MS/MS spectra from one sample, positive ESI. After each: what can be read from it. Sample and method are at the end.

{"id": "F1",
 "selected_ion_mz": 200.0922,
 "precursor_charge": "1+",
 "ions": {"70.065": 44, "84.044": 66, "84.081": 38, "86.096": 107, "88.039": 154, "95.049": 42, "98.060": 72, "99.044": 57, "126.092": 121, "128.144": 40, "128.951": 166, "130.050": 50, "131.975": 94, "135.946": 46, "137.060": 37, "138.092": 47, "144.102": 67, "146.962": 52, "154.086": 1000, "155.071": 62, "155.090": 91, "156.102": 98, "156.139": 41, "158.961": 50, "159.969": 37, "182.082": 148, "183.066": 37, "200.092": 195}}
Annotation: Ion formula probably C9H14NO4+. Likely class: Carboxylic acids and derivatives. (p = 0.88). Eluted at 0.6 min.
Fragment ions: m/z 70.065 C4H8N+ loss of C5H6O4; m/z 84.044 C4H6NO+ loss of C5H8O3; m/z 86.096 C5H12N+ loss of C4H2O4; m/z 88.039 C3H6NO2+ loss of C6H8O2; m/z 95.049 C6H7O+ loss of C3H7NO3; m/z 98.060 C5H8NO+ loss of C4H6O3; m/z 99.044 C5H7O2+ loss of C4H7NO2; m/z 126.092 C7H12NO+ loss of C2H2O3; m/z 130.050 C5H8NO3+ loss of C4H6O; m/z 138.092 C8H12NO+ loss of CH2O3; m/z 144.102 C7H14NO2+ loss of C2O2; m/z 154.086 C8H12NO2+ loss of CH2O2; m/z 155.071 C8H11O3+ loss of CH3NO; m/z 156.102 C8H14NO2+ loss of CO2; m/z 182.082 C9H12NO3+ loss of H2O; m/z 200.092 C9H14NO4+ (precursor)

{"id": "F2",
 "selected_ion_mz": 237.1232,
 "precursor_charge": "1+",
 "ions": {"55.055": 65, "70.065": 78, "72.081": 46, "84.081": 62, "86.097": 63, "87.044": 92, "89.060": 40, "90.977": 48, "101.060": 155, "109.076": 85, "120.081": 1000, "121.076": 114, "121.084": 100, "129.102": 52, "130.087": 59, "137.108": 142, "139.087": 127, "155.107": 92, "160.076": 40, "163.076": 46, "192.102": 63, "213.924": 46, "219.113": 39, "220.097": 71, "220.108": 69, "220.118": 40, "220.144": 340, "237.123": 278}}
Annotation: Ion C12H17N2O3+, likely [M+H]+ of C12H16N2O3; structure open. (p = 0.94). Eluted at 0.6 min.
Fragment ions: m/z 55.055 C4H7+ loss of C8H10N2O3; m/z 70.065 C4H8N+ loss of C8H9NO3; m/z 72.081 C4H10N+ loss of C8H7NO3; m/z 84.081 C5H10N+ loss of C7H7NO3; m/z 86.097 C5H12N+ loss of C7H5NO3; m/z 87.044 C4H7O2+ loss of C8H10N2O; m/z 101.060 C5H9O2+ loss of C7H8N2O; m/z 109.076 C6H9N2+ loss of C6H8O3; m/z 120.081 C8H10N+ loss of C4H7NO3; m/z 121.076 C7H9N2+ loss of C5H8O3; m/z 129.102 C6H13N2O+ loss of C6H4O2; m/z 130.087 C6H12NO2+ loss of C6H5NO; m/z 137.108 C8H13N2+ loss of C4H4O3; m/z 139.087 C7H11N2O+ loss of C5H6O2; m/z 155.107 C9H15O2+ loss of C3H2N2O; m/z 163.076 C10H11O2+ loss of C2H6N2O; m/z 192.102 C11H14NO2+ loss of CH3NO; m/z 220.097 C12H14NO3+ loss of NH3; m/z 237.123 C12H17N2O3+ (precursor)

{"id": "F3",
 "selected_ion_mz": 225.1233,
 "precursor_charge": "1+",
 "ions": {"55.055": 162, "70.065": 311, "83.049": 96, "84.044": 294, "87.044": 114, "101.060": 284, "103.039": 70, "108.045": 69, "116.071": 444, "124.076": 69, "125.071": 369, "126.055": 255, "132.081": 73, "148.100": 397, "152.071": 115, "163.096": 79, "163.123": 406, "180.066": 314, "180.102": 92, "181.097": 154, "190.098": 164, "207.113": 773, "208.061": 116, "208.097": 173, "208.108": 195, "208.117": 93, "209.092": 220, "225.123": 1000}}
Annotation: Ion formula probably C11H17N2O3+. (p = 0.89). Eluted at 0.6 min.
Fragment ions: m/z 55.055 C4H7+ loss of C7H10N2O3; m/z 70.065 C4H8N+ loss of C7H9NO3; m/z 83.049 C5H7O+ loss of C6H10N2O2; m/z 84.044 C4H6NO+ loss of C7H11NO2; m/z 87.044 C4H7O2+ loss of C7H10N2O; m/z 101.060 C5H9O2+ loss of C6H8N2O; m/z 103.039 C4H7O3+ loss of C7H10N2; m/z 108.045 C6H6NO+ loss of C5H11NO2; m/z 116.071 C5H10NO2+ loss of C6H7NO; m/z 124.076 C7H10NO+ loss of C4H7NO2; m/z 125.071 C6H9N2O+ loss of C5H8O2; m/z 126.055 C6H8NO2+ loss of C5H9NO; m/z 132.081 C9H10N+ loss of C2H7NO3; m/z 148.100 C9H12N2+•; m/z 152.071 C8H10NO2+ loss of C3H7NO; m/z 163.123 C10H15N2+ loss of CH2O3; m/z 180.066 C9H10NO3+ loss of C2H7N; m/z 180.102 C10H14NO2+ loss of CH3NO; m/z 181.097 C9H13N2O2+ loss of C2H4O; m/z 207.113 C11H15N2O2+ loss of H2O; m/z 208.097 C11H14NO3+ loss of NH3; m/z 209.092 C10H13N2O3+ loss of CH4; m/z 225.123 C11H17N2O3+ (precursor)

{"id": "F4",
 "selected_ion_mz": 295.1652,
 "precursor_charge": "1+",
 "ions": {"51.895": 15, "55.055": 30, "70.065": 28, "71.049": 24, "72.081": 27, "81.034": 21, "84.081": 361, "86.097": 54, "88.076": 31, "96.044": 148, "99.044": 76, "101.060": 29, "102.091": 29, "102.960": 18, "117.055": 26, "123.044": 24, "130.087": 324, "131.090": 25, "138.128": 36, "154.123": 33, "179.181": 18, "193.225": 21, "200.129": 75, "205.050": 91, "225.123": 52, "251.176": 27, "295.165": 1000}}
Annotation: Ion formula C15H23N2O4+; adduct and structure open. Likely class: Carboxylic acids and derivatives. (p = 0.92). Eluted at 0.7 min.
Fragment ions: m/z 55.055 C4H7+; m/z 70.065 C4H8N+; m/z 71.049 C4H7O+; m/z 72.081 C4H10N+; m/z 81.034 C5H5O+; m/z 84.081 C5H10N+; m/z 86.097 C5H12N+; m/z 88.076 C4H10NO+; m/z 96.044 C5H6NO+ loss of C10H17NO3; m/z 99.044 C5H7O2+ loss of C10H16N2O2; m/z 101.060 C5H9O2+ loss of C10H14N2O2; m/z 102.091 C5H12NO+ loss of C10H11NO3; m/z 117.055 C5H9O3+ loss of C10H14N2O; m/z 123.044 C7H7O2+ loss of C8H16N2O2; m/z 130.087 C6H12NO2+ loss of C9H11NO2; m/z 138.128 C9H16N+ loss of C6H7NO4; m/z 154.123 C9H16NO+ loss of C6H7NO3; m/z 200.129 C10H18NO3+ loss of C5H5NO; m/z 225.123 C11H17N2O3+ loss of C4H6O; m/z 251.176 C14H23N2O2+ loss of CO2; m/z 295.165 C15H23N2O4+ (precursor)

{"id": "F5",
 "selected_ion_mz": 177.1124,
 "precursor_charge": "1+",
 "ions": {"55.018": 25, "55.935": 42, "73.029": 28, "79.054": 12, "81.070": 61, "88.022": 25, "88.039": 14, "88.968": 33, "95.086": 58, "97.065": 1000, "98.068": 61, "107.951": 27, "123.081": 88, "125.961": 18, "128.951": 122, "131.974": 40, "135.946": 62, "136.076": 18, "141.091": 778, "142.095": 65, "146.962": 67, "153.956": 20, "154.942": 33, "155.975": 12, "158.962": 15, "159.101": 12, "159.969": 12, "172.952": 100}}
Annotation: Ion C8H17O4+, likely [M+H]+ of C8H16O4; structure open. (p = 0.95). Eluted at 0.7 min.
Ranked candidates for C8H16O4 [M+H]+: CC(O)C1(O)CCC(O)OC1C (in silico) (0.18); 2,3-Dihydropyrenophorolic acid, CC(O)CCC(O)CCC(=O)O (0.04); other (0.78)
Fragment ions: m/z 81.070 C6H9+ loss of C2H8O4; m/z 95.086 C7H11+ loss of CH6O4; m/z 97.065 C6H9O+ loss of C2H8O3; m/z 123.081 C8H11O+ loss of 3 H2O; m/z 141.091 C8H13O2+ loss of 2 H2O

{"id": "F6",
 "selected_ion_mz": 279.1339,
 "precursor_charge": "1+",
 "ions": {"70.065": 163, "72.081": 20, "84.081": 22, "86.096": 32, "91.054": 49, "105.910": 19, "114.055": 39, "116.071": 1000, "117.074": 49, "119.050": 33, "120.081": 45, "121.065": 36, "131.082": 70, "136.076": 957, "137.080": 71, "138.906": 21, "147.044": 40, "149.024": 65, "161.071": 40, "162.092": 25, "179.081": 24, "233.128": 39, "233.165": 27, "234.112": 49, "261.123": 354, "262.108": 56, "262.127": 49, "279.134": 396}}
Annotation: Level 2: tyrosyl-proline | C14H18N2O4 | [M+H]+ | NC(Cc1ccc(O)cc1)C(=O)N1CCCC1C(=O)O. Belongs to Organic acids and derivatives / Carboxylic acids and derivatives. Eluted at 0.7 min.
Fragment ions: m/z 70.065 C4H8N+ pyrrolinium (proline/pyrrolidine immonium); m/z 72.081 C4H10N+; m/z 84.081 C5H10N+ loss of C9H9NO4; m/z 86.096 C5H12N+ loss of C9H7NO4; m/z 91.054 C7H7+ benzyl/tropylium; m/z 114.055 C5H8NO2+ (piece *N1CCCC1C(=O)O); m/z 116.071 C5H10NO2+ (piece *N1CCCC1C(=O)O); m/z 119.050 C8H7O+ loss of C6H12N2O3; m/z 120.081 C8H10N+ phenylalanine immonium; m/z 121.065 C8H9O+ loss of C6H10N2O3; m/z 136.076 C8H10NO+ tyrosine immonium; m/z 147.044 C9H7O2+ loss of C5H12N2O2; m/z 149.024 C8H5O3+ loss of C6H14N2O; m/z 234.112 C13H16NO3+ loss of CH3NO; m/z 262.108 C14H16NO4+ loss of NH3; m/z 279.134 C14H19N2O4+ (precursor)

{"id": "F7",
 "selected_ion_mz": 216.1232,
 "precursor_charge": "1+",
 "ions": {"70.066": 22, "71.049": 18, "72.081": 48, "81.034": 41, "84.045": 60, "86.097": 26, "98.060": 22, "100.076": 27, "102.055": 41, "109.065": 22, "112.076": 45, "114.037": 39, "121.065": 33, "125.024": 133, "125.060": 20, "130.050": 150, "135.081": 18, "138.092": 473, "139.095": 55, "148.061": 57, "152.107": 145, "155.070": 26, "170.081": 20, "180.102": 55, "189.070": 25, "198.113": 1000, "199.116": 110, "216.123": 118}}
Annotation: Ion C10H18NO4+, likely [M+H]+ of C10H17NO4; structure open. (p = 0.91). Eluted at 0.7 min.
Ranked candidates for C10H17NO4 [M+H]+: 2-(cyclopentylamino)pentanedioic acid, O=C(O)CCC(NC1CCCC1)C(=O)O (0.19); other (0.81)
Fragment ions: m/z 72.081 C4H10N+ loss of C6H8O4; m/z 81.034 C5H5O+ loss of C5H13NO3; m/z 84.045 C4H6NO+ loss of C6H12O3; m/z 102.055 C4H8NO2+ loss of C6H10O2; m/z 112.076 C6H10NO+ loss of C4H8O3; m/z 130.050 C5H8NO3+ loss of C5H10O; m/z 138.092 C8H12NO+ loss of C2H6O3; m/z 148.061 C5H10NO4+ loss of C5H8; m/z 152.107 C9H14NO+ loss of CH2O2 + H2O; m/z 180.102 C10H14NO2+ loss of 2 H2O; m/z 198.113 C10H16NO3+ loss of H2O; m/z 216.123 C10H18NO4+ (precursor)

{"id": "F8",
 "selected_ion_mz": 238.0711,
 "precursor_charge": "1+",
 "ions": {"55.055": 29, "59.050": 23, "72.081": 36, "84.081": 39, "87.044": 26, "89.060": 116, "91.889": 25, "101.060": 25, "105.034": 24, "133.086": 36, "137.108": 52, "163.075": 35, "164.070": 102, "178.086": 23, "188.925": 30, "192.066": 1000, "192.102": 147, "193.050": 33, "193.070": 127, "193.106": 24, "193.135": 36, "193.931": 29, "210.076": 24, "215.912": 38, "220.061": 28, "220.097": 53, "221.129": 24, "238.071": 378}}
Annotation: Ion C11H12NO5+, likely [M+H]+ of C11H11NO5; structure open. (p = 0.92). Eluted at 0.7 min.
Fragment ions: m/z 164.070 C9H10NO2+ loss of C2H2O3; m/z 192.066 C10H10NO3+ loss of CH2O2; m/z 238.071 C11H12NO5+ (precursor)

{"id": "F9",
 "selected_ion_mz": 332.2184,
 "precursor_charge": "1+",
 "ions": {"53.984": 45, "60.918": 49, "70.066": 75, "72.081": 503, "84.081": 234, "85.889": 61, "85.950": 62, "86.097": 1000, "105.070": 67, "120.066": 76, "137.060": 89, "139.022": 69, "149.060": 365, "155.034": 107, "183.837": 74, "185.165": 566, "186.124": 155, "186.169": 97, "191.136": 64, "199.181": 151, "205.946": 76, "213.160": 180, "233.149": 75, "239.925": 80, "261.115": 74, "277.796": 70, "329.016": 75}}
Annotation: Ion C15H30N3O5+, likely [M+H]+ of C15H29N3O5; structure open. (p = 0.95). Eluted at 0.8 min.
Fragment ions: m/z 70.066 C4H8N+; m/z 72.081 C4H10N+; m/z 84.081 C5H10N+; m/z 86.097 C5H12N+; m/z 105.070 C8H9+; m/z 120.066 C4H10NO3+; m/z 137.060 C8H9O2+ loss of C7H21N3O3; m/z 149.060 C9H9O2+ loss of C6H21N3O3; m/z 155.034 C7H7O4+ loss of C8H23N3O; m/z 185.165 C10H21N2O+ loss of C5H9NO4; m/z 186.124 C8H16N3O2+ loss of C7H14O3; m/z 199.181 C11H23N2O+ loss of C4H7NO4; m/z 213.160 C11H21N2O2+ loss of C4H9NO3; m/z 233.149 C10H21N2O4+ loss of C5H9NO

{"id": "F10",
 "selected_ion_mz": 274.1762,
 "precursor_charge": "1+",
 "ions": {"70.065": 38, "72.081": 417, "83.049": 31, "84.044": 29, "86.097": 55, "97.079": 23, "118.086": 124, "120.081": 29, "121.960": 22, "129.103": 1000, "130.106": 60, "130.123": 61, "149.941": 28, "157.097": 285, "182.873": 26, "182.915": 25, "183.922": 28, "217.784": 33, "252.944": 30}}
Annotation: Ion C12H24N3O4+, likely [M+H]+ of C12H23N3O4; structure open. (p = 0.98). Eluted at 0.8 min.
Ranked candidates for C12H23N3O4 [M+H]+: Gly-Val-Val, CC(C)C(NC(=O)C(NC(=O)CN)C(C)C)C(=O)O (0.45); Val-Gly-Val, CC(C)C(N)C(=O)NCC(=O)NC(C(=O)O)C(C)C (0.05); other (0.50)
Fragment ions: m/z 72.081 C4H10N+; m/z 86.097 C5H12N+ loss of C7H12N2O4; m/z 118.086 C5H12NO2+ loss of C7H12N2O2; m/z 129.103 C6H13N2O+ loss of C6H11NO3; m/z 130.123 C7H16NO+ loss of C5H8N2O3; m/z 157.097 C7H13N2O2+ loss of C5H11NO2

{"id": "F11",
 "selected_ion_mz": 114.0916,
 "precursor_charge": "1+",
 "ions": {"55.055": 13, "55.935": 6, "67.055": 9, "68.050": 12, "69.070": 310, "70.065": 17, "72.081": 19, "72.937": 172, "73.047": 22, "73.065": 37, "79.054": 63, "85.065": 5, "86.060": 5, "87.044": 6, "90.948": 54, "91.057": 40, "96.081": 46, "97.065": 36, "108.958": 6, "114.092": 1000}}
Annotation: Ion formula C6H12NO+; adduct and structure open. (p = 1.00). Eluted at 0.8 min.
Fragment ions: m/z 55.055 C4H7+ loss of C2H5NO; m/z 69.070 C5H9+ loss of CH3NO; m/z 70.065 C4H8N+ loss of C2H4O; m/z 72.081 C4H10N+ loss of C2H2O; m/z 73.065 C4H9O+ loss of C2H3N; m/z 79.054 C6H7+ loss of H2O + NH3; m/z 96.081 C6H10N+ loss of H2O; m/z 97.065 C6H9O+ loss of NH3; m/z 114.092 C6H12NO+ (precursor)

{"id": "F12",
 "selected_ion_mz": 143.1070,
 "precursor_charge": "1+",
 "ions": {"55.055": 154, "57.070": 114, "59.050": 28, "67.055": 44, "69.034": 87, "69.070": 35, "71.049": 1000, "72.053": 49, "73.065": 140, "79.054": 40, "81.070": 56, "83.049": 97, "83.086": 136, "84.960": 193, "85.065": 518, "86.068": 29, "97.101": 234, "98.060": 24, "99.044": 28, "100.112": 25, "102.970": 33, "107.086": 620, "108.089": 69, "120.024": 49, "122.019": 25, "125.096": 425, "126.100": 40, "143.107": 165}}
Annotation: Ion formula C8H15O2+; adduct and structure open. (p = 1.00). Eluted at 0.9 min.
Fragment ions: m/z 55.055 C4H7+ loss of C4H8O2; m/z 57.070 C4H9+ loss of C4H6O2; m/z 67.055 C5H7+ loss of C3H8O2; m/z 69.034 C4H5O+ loss of C4H10O; m/z 71.049 C4H7O+ loss of C4H8O; m/z 73.065 C4H9O+ loss of C4H6O; m/z 79.054 C6H7+ loss of C2H8O2; m/z 81.070 C6H9+ loss of C2H6O2; m/z 83.049 C5H7O+ loss of C3H8O; m/z 83.086 C6H11+ loss of C2H4O2; m/z 85.065 C5H9O+ loss of C3H6O; m/z 97.101 C7H13+ loss of CH2O2; m/z 107.086 C8H11+ loss of 2 H2O; m/z 125.096 C8H13O+ loss of H2O; m/z 143.107 C8H15O2+ (precursor)

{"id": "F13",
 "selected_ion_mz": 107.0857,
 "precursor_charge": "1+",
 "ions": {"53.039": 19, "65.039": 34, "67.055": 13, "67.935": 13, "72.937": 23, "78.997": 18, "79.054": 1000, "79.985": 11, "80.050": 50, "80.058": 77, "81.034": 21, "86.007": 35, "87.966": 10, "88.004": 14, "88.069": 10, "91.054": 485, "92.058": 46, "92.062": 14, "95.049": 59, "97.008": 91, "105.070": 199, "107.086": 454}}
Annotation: Ion formula C8H11+; adduct and structure open. (p = 1.00). Eluted at 0.9 min.
Ranked candidates for C8H12O [M+H-H2O]+: 2,5-dimethylcyclohexa-2,4-dien-1-ol, CC1=CC=C(C)C(O)C1 (0.07); 1,5-dimethylcyclohexa-2,4-dien-1-ol, CC1=CC=CC(C)(O)C1 (0.06); 1,4-dimethylcyclohexa-2,4-dien-1-ol, CC1=CCC(C)(O)C=C1 (0.05); other (0.82)
Fragment ions: m/z 79.054 C6H7+ loss of C2H4; m/z 91.054 C7H7+ loss of CH4; m/z 107.086 C8H11+ (precursor)

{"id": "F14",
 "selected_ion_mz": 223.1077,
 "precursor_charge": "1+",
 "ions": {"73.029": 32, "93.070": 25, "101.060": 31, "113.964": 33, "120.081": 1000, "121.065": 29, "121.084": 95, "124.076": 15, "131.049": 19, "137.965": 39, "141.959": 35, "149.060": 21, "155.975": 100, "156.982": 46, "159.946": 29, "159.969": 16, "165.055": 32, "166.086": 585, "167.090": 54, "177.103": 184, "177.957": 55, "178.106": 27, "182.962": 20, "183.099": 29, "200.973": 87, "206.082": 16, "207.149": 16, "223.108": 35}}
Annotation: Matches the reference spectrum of Glycyl-L-phenylalanine. Formula C11H14N2O3, ion [M+H]+, structure NCC(=O)NC(Cc1ccccc1)C(=O)O. Eluted at 0.9 min.
Fragment ions: m/z 93.070 C7H9+ (piece *Cc1ccccc1); m/z 120.081 C8H10N+ phenylalanine immonium; m/z 131.049 C9H7O+ loss of C2H8N2O2; m/z 149.060 C9H9O2+ (piece *C(Cc1ccccc1)C(=O)O); m/z 165.055 C9H9O3+ loss of C2H6N2; m/z 166.086 C9H12NO2+ (piece *NC(Cc1ccccc1)C(=O)O); m/z 177.103 C10H13N2O+ loss of CH2O2; m/z 223.108 C11H15N2O3+ (precursor)

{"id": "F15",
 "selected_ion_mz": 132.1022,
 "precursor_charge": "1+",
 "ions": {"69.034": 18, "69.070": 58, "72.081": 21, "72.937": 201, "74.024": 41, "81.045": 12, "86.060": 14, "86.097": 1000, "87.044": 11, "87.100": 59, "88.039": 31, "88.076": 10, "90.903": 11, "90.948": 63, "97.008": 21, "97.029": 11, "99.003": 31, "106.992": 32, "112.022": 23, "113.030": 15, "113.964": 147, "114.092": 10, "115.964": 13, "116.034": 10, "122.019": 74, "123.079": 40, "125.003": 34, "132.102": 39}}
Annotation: Ion C6H14NO2+, likely [M+H]+ of C6H13NO2; structure open. Likely class: Carboxylic acids and derivatives. (p = 0.99). Eluted at 0.9 min.
Ranked candidates for C6H13NO2 [M+H]+: Leucine, CC(C)CC(N)C(=O)O (0.23); Isoleucine, CCC(C)C(N)C(=O)O (0.12); Norleucine, CCCCC(N)C(=O)O (0.05); other (0.60)
Fragment ions: m/z 69.070 C5H9+ loss of CH5NO2; m/z 74.024 C2H4NO2+ loss of C4H10; m/z 86.097 C5H12N+ loss of CH2O2; m/z 132.102 C6H14NO2+ (precursor)

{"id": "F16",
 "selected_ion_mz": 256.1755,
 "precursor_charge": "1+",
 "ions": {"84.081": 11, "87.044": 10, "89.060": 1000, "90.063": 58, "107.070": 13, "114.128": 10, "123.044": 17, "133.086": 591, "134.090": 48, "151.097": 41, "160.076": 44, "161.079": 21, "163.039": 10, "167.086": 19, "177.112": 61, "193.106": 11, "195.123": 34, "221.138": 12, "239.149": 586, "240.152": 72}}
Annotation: pentaethylene glycol, OCCOCCOCCOCCOCCO; C10H22O6, [M+NH4]+. No standard was run. Likely class: Organooxygen compounds. (p = 0.90). Eluted at 0.9 min.
Ranked candidates for C10H22O6 [M+NH4]+: pentaethylene glycol, OCCOCCOCCOCCOCCO (0.90); other (0.10)
Fragment ions: m/z 89.060 C4H9O2+ (piece *CCOCCO); m/z 133.086 C6H13O3+ (piece *CCOCCOCCO); m/z 151.097 C6H15O4+ (piece *OCCOCCOCCO); m/z 177.112 C8H17O4+ (piece *CCOCCOCCOCCO); m/z 239.149 C10H23O6+ loss of NH3

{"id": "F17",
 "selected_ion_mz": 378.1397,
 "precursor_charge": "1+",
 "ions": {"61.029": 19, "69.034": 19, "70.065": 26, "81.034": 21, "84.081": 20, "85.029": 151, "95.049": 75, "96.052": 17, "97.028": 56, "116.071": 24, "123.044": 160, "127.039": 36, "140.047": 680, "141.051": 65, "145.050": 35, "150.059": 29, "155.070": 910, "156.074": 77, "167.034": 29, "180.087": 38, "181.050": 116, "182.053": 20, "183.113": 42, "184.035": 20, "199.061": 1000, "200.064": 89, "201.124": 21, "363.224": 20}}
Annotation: Glucosyringic acid, COc1cc(C(=O)O)cc(OC)c1OC1OC(CO)C(O)C(O)C1O or a close isomer (C15H20O10, [M+NH4]+). Likely class: Tannins. (p = 0.94). Eluted at 0.9 min.
Ranked candidates for C15H20O10 [M+NH4]+: Glucosyringic acid, COc1cc(C(=O)O)cc(OC)c1OC1OC(CO)C(O)C(O)C1O (0.40); Benzoic acid + 1O, 2MeO, O-Hex, COc1cc(C(=O)OC2OC(CO)C(O)C(O)C2O)cc(OC)c1O (0.12); other (0.48)
Fragment ions: m/z 85.029 C4H5O2+; m/z 95.049 C6H7O+; m/z 97.028 C5H5O2+; m/z 123.044 C7H7O2+; m/z 140.047 C7H8O3+•; m/z 155.070 C8H11O3+; m/z 181.050 C9H9O4+ loss of C6H15NO6; m/z 199.061 C9H11O5+ loss of C6H13NO5

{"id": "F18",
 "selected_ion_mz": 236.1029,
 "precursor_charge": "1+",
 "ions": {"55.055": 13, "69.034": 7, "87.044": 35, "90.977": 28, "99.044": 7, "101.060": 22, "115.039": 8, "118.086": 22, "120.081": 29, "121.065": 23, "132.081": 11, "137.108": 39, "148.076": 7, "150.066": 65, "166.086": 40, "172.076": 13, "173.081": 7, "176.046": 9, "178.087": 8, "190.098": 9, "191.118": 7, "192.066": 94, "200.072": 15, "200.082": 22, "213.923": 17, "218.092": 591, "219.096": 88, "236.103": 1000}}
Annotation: Ion C11H14N3O3+, likely [M+H]+ of C11H13N3O3; structure open. (p = 0.97). Eluted at 1.0 min.
Ranked candidates for C11H13N3O3 [M+H]+: 4-[(2-oxo-1,3-dihydrobenzimidazol-5-yl)amino]butanoic acid, O=C(O)CCCNc1ccc2[nH]c(=O)[nH]c2c1 (0.49); other (0.51)
Fragment ions: m/z 87.044 C4H7O2+ loss of C7H7N3O; m/z 120.081 C8H10N+ loss of C3H4N2O3; m/z 137.108 C8H13N2+ loss of C3HNO3; m/z 150.066 C7H8N3O+ loss of C4H6O2; m/z 166.086 C9H12NO2+ loss of C2H2N2O; m/z 192.066 C10H10NO3+ loss of CH4N2; m/z 218.092 C11H12N3O2+ loss of H2O; m/z 236.103 C11H14N3O3+ (precursor)

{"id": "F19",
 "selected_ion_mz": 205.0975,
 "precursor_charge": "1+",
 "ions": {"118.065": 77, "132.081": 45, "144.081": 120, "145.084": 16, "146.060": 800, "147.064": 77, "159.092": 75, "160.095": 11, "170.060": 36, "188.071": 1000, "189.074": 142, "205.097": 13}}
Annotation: [M+H]+, C11H12N2O2, NC(Cc1c[nH]c2ccccc12)C(=O)O, Tryptophan [level 2] Could also be O=C(O)CNCc1c[nH]c2ccccc12. Compound class: Organoheterocyclic compounds > Indoles and derivatives. Eluted at 1.0 min.
Fragment ions: m/z 118.065 C8H8N+ loss of C3H5NO2; m/z 132.081 C9H10N+ loss of C2H3NO2; m/z 144.081 C10H10N+ loss of CH3NO2; m/z 146.060 C9H8NO+ loss of C2H5NO; m/z 159.092 C10H11N2+ loss of CH2O2; m/z 170.060 C11H8NO+ loss of H2O + NH3; m/z 188.071 C11H10NO2+ loss of NH3; m/z 205.097 C11H13N2O2+ (precursor)

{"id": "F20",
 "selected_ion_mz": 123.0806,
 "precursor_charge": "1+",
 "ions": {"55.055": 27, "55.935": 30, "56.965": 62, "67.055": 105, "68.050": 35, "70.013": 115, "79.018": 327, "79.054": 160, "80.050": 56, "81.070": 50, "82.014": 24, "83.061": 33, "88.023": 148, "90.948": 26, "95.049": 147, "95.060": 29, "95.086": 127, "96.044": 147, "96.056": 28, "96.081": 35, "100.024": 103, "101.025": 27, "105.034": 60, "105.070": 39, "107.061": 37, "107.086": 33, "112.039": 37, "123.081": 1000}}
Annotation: Ion C8H11O+, likely [M+H]+ of C8H10O; structure open. (p = 0.92). Eluted at 1.1 min.
Fragment ions: m/z 55.055 C4H7+ loss of C4H4O; m/z 67.055 C5H7+ loss of C3H4O; m/z 79.018 C5H3O+ loss of C3H8; m/z 79.054 C6H7+ loss of C2H4O; m/z 81.070 C6H9+ loss of C2H2O; m/z 95.049 C6H7O+ loss of C2H4; m/z 95.086 C7H11+ loss of CO; m/z 105.070 C8H9+ loss of H2O; m/z 123.081 C8H11O+ (precursor)

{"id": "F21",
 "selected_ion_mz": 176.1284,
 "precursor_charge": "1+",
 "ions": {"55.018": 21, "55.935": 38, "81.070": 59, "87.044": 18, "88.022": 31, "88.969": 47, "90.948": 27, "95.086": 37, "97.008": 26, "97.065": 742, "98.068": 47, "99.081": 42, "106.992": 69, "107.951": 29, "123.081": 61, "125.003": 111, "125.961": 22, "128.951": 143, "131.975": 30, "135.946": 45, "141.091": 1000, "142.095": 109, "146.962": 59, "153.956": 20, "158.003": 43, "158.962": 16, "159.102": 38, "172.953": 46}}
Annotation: Ion C8H18NO3+, likely [M+NH4]+ of C8H14O3; structure open. (p = 0.97). Eluted at 1.1 min.
Ranked candidates for C8H14O3 [M+NH4]+: 5-ethyl-5-[(1R)-1-hydroxyethyl]oxolan-2-one, CCC1(C(C)O)CCC(=O)O1 (0.05); 4-ethyl-5-oxohexanoic acid, CCC(CCC(=O)O)C(C)=O (0.05); 6-(1-hydroxyethyl)-5-methyloxan-2-one, CC(O)C1OC(=O)CCC1C (0.04); other (0.86)
Fragment ions: m/z 81.070 C6H9+ loss of C2H9NO3; m/z 97.065 C6H9O+ loss of C2H9NO2; m/z 99.081 C6H11O+ loss of C2H7NO2; m/z 123.081 C8H11O+ loss of 2 H2O + NH3; m/z 141.091 C8H13O2+ loss of H2O + NH3

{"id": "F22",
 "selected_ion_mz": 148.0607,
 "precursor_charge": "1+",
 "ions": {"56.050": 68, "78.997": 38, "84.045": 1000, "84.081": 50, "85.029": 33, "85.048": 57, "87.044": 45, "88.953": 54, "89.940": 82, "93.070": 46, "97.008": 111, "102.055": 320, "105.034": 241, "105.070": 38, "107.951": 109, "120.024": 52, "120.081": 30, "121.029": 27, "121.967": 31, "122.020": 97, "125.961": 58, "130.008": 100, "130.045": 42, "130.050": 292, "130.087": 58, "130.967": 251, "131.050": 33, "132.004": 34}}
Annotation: glutamic acid, NC(CCC(=O)O)C(=O)O; C5H9NO4, [M+H]+. No standard was run. (p = 0.91). Eluted at 1.2 min.
Ranked candidates for C5H9NO4 [M+H]+: glutamic acid, NC(CCC(=O)O)C(=O)O (0.91); other (0.09)
Fragment ions: m/z 56.050 C3H6N+ loss of C2H4O4; m/z 84.045 C4H6NO+ loss of CH2O2 + H2O; m/z 87.044 C4H7O2+ loss of CH3NO2; m/z 102.055 C4H8NO2+ loss of CH2O2; m/z 130.050 C5H8NO3+ loss of H2O

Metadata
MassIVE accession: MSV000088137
